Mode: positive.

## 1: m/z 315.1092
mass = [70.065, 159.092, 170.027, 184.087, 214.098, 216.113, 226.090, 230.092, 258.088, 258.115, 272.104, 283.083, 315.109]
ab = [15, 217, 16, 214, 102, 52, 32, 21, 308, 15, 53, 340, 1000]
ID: Ion C15H15N4O4+, likely [M+H]+ of C15H14N4O4; structure open. Eluted at 397 s.

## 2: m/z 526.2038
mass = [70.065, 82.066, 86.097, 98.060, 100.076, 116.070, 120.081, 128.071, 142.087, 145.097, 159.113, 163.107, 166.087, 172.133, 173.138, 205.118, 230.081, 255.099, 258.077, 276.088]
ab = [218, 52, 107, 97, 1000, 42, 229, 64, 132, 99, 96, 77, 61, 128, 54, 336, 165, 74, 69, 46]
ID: Ion C23H32N3O11+, likely [M+H]+ of C23H31N3O11; structure open. Eluted at 378 s.
Possible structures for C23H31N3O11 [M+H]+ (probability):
  CC(=O)N(O)CCCCC(NC(=O)CC(O)(CC(=O)NC(Cc1ccccc1)C(=O)O)C(=O)O)C(=O)O (in silico) 0.15
  CC(=O)N(O)CCCCC(NC(=O)CC(O)(CC(=O)O)C(=O)NC(Cc1ccccc1)C(=O)O)C(=O)O (in silico) 0.07
  other 0.78

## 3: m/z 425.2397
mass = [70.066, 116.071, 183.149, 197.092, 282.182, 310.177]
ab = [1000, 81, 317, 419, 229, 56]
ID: Ion C20H33N4O6+, likely [M+H]+ of C20H32N4O6; structure open. Eluted at 346 s.
Possible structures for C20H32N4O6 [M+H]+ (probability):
  CCC(C)C(NC(=O)C1CCCN1C(=O)CNC(C)=O)C(=O)N1CCCC1C(=O)O (in silico) 0.13
  other 0.87

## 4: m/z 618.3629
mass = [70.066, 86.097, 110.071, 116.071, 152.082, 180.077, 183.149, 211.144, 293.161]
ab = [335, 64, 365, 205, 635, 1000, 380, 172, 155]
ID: The ion is C30H48N7O7+. Likely class: Polypeptides. Eluted at 365 s.

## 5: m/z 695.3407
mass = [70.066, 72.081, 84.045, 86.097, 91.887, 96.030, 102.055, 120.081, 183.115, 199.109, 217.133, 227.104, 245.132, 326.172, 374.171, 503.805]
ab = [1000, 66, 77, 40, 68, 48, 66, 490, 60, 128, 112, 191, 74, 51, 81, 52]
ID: Ion C35H47N6O9+, likely [M+H]+ of C35H46N6O9; structure open. Likely class: Polypeptides. Eluted at 374 s.
Possible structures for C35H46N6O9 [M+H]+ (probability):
  CC(C)C(NC(=O)C(CCC(=O)O)NC(=O)C1CCCN1C(=O)C(N)Cc1ccccc1)C(=O)NC(Cc1ccccc1)C(=O)NCC(=O)O (in silico) 0.20
  other 0.80

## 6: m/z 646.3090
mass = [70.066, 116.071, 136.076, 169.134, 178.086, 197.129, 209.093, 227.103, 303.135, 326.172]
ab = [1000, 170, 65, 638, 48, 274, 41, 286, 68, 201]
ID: The ion is C31H44N5O10+. Likely class: Polypeptides. Eluted at 370 s.

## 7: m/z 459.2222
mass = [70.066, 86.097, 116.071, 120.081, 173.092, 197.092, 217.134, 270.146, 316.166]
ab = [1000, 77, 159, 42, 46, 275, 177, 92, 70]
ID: Ion C23H31N4O6+, likely [M+H]+ of C23H30N4O6; structure open. Likely class: Polypeptides. Eluted at 395 s.
Possible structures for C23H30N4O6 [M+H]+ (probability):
  CC(=O)NCC(=O)N1CCCC1C(=O)NC(Cc1ccccc1)C(=O)N1CCCC1C(=O)O (in silico) 0.22
  other 0.78

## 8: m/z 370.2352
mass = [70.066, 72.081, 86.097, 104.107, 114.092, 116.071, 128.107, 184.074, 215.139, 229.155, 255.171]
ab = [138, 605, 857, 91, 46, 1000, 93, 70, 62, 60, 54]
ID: Ion C18H32N3O5+, likely [M+H]+ of C18H31N3O5; structure open. Eluted at 396 s.

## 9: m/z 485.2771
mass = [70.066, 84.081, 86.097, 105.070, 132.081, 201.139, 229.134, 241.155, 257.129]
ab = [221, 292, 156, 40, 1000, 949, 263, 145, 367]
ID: The ion is C26H37N4O5+. Eluted at 388 s.

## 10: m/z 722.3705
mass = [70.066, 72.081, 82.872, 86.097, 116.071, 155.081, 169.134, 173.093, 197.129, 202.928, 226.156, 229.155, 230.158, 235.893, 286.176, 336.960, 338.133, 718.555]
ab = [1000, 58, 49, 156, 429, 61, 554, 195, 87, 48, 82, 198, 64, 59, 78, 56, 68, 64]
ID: Ion C33H52N7O11+, likely [M+H]+ of C33H51N7O11; structure open. Eluted at 375 s.

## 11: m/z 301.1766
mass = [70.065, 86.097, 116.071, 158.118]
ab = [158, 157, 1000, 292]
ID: Ion C14H25N2O5+, likely [M+H]+ of C14H24N2O5; structure open. Eluted at 371 s.
Possible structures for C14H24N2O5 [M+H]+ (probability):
  CCC(C)C(NC(=O)C(C)O)C(=O)N1CCCC1C(=O)O (in silico) 0.14
  other 0.86

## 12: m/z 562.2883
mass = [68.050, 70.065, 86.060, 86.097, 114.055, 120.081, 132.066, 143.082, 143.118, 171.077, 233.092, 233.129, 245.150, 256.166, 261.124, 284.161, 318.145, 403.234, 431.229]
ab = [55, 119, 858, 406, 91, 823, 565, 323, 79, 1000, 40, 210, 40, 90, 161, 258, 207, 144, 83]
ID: Ion C27H40N5O8+, likely [M+H]+ of C27H39N5O8; structure open. Eluted at 323 s.

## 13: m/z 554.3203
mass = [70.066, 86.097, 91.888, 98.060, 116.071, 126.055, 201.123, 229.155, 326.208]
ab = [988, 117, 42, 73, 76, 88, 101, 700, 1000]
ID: Ion C26H44N5O8+, likely [M+H]+ of C26H43N5O8; structure open. Likely class: Polypeptides. Eluted at 367 s.
Possible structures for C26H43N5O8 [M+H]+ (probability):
  CCC(C)C(NC(=O)C1CCCN1C(=O)C1CCCN1C(=O)C(NC(=O)C(N)CC(=O)O)C(C)CC)C(=O)O (in silico) 0.11
  other 0.89

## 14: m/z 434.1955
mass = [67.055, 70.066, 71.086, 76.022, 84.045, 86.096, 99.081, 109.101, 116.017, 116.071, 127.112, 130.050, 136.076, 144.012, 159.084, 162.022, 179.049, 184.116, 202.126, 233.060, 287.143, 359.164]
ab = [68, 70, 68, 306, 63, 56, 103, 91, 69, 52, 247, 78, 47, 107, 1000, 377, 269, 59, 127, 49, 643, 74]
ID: Ion C18H32N3O7S+, likely [M+H]+ of C18H31N3O7S; structure open. Eluted at 395 s.
Possible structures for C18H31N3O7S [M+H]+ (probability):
  CCCCCC(=O)CCSCC(NC(=O)CCC(N)C(=O)O)C(=O)NCC(=O)O (in silico) 0.21
  other 0.79

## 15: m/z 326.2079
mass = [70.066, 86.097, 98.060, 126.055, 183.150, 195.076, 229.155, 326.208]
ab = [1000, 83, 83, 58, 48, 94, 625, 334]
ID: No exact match. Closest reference: diprotin A, CCC(C)C(N)C(=O)N1CCCC1C(=O)NC(C(=O)O)C(C)CC ([M+H]+ 342.2387), shifted by -16.0313 (-CH4). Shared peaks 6, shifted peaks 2. Likely C16H27N3O4, observed as [M+H]+. The scaffold is a hypothesis. Eluted at 320 s.

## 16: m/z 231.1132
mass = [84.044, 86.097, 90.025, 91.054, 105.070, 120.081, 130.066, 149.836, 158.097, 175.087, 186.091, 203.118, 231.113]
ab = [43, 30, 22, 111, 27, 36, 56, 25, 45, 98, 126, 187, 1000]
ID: The ion is C13H15N2O2+. Eluted at 403 s.
Possible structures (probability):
  3-benzyl-6-(2-hydroxyethyl)piperazine-2,5-dione, O=C1NC(Cc2ccccc2)C(=O)NC1CCO as [M+H-H2O]+ 0.12
  O=C1NC2CCC(=O)N2C1Cc1ccccc1 as [M+H]+ 0.06
  other 0.82

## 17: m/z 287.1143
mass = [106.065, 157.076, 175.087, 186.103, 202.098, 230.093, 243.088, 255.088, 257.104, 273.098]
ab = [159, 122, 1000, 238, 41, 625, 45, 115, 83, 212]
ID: Ion C14H15N4O3+, likely [M+H]+ of C14H14N4O3; structure open. Likely class: Pteridines and derivatives. Eluted at 401 s.
Possible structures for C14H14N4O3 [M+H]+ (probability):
  10-(methoxymethyl)-7,8-dimethylbenzo[g]pteridine-2,4-dione, COCn1c2nc(=O)[nH]c(=O)c-2nc2cc(C)c(C)cc21 0.32
  10-(2-hydroxyethyl)-7,8-dimethylbenzo[g]pteridine-2,4-dione, Cc1cc2nc3c(=O)[nH]c(=O)nc-3n(CCO)c2cc1C 0.08
  COCn1c(=O)nc(O)c2nc3cc(C)c(C)cc3nc21 (in silico) 0.04
  Cc1cc2c(cc1C)[n+]([O-])c1c(=O)n(C)c(=O)nc-1n2C 0.03
  other 0.53

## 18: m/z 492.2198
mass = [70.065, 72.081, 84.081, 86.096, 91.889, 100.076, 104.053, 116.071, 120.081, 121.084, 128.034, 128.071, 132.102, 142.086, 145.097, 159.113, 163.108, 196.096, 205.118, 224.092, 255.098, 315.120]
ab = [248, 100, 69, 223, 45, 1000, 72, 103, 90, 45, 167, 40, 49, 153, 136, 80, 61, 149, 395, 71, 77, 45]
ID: Ion C20H34N3O11+, likely [M+H]+ of C20H33N3O11; structure open. Eluted at 355 s.
Possible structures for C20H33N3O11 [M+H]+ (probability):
  CC(=O)N(O)CCCCC(NC(=O)CC(O)(CC(=O)NC(CC(C)C)C(=O)O)C(=O)O)C(=O)O (in silico) 0.06
  CC(=O)N(O)CCCCC(NC(=O)CC(O)(CC(=O)O)C(=O)NC(CC(C)C)C(=O)O)C(=O)O (in silico) 0.04
  other 0.90

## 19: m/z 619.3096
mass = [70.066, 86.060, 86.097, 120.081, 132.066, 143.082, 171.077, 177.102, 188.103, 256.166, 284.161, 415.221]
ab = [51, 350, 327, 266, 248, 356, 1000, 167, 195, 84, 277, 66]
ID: Ion C29H43N6O9+, likely [M+H]+ of C29H42N6O9; structure open. Eluted at 333 s.
Possible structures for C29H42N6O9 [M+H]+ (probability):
  CC(C)CC(NC(=O)CNC(=O)C1CC(O)CN1C(=O)C(Cc1ccccc1)NC(=O)CN)C(=O)N1CC(O)CC1C(=O)O (in silico) 0.12
  CCC(C)C(NC(=O)CNC(=O)C1CC(O)CN1C(=O)C(Cc1ccccc1)NC(=O)CN)C(=O)N1CC(O)CC1C(=O)O (in silico) 0.03
  other 0.85

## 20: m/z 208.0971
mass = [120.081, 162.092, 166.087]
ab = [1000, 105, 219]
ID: N-acetylphenylalanine, C11H13NO3, [M+H]+, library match (level 2). SMILES CC(=O)NC(Cc1ccccc1)C(=O)O A positional isomer or stereoisomer could give the same spectrum. Eluted at 357 s.

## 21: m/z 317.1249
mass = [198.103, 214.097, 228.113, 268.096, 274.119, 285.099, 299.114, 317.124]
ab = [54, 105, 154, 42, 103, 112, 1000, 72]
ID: Ion C15H17N4O4+, likely [M+H]+ of C15H16N4O4; structure open. Likely class: Pteridines and derivatives. Eluted at 370 s.

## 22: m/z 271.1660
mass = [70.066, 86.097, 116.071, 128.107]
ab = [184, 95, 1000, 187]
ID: Ion C13H23N2O4+, likely [M+H]+ of C13H22N2O4; structure open. Likely class: Carboxylic acids and derivatives. Eluted at 353 s.
Possible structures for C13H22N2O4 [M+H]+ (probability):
  CC(=O)NC(CC(C)C)C(=O)N1CCCC1C(=O)O 0.10
  CCC(C)C(NC(C)=O)C(=O)N1CCCC1C(=O)O (in silico) 0.07
  other 0.83

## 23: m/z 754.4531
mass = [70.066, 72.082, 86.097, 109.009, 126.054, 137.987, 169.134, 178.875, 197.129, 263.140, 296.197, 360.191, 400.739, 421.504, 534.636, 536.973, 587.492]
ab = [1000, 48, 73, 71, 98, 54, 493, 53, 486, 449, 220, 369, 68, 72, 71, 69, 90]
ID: Ion C39H60N7O8+, likely [M+H]+ of C39H59N7O8; structure open. Eluted at 394 s.
Possible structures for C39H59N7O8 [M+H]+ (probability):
  CC(C)C(NC(=O)C1CCCN1)C(=O)NC(C(=O)NC(C(=O)N1CCCC1C(=O)N1CCCC1C(=O)NC(Cc1ccccc1)C(=O)O)C(C)C)C(C)C (in silico) 0.08
  CC(C)C(N)C(=O)N1CCCC1C(=O)NC(C(=O)NC(C(=O)N1CCCC1C(=O)N1CCCC1C(=O)NC(Cc1ccccc1)C(=O)O)C(C)C)C(C)C (in silico) 0.04
  other 0.88

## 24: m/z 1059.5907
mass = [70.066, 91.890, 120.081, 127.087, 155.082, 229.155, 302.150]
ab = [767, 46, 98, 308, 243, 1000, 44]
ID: The ion is C54H79N10O12+. Likely class: Polypeptides. Eluted at 366 s.
Possible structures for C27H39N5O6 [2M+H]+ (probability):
  CCC(C)C(NC(=O)C1CCCN1C(=O)C(Cc1ccccc1)NC(=O)C1CCCN1C(=O)CN)C(=O)O 0.30
  CC(C)CC(NC(=O)C1CCCN1C(=O)C(Cc1ccccc1)NC(=O)C1CCCN1C(=O)CN)C(=O)O 0.19
  other 0.51

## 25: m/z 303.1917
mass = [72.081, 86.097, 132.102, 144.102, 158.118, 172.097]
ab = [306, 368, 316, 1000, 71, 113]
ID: Ion C14H27N2O5+, likely [M+H]+ of C14H26N2O5; structure open. Eluted at 386 s.

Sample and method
Source given for the study: 818|Bacteroides thetaiotaomicron
Mass spectrometer: Q Exactive
Preparation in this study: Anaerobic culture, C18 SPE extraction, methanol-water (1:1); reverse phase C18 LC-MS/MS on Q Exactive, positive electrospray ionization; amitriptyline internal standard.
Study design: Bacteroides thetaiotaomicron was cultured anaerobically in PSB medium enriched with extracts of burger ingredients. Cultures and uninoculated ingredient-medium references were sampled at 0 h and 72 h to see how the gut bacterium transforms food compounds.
Medium: PSB
Time: 72 h
Extract: C18 SPE, methanol-water (1:1)
Treatment: Beef extract
Method: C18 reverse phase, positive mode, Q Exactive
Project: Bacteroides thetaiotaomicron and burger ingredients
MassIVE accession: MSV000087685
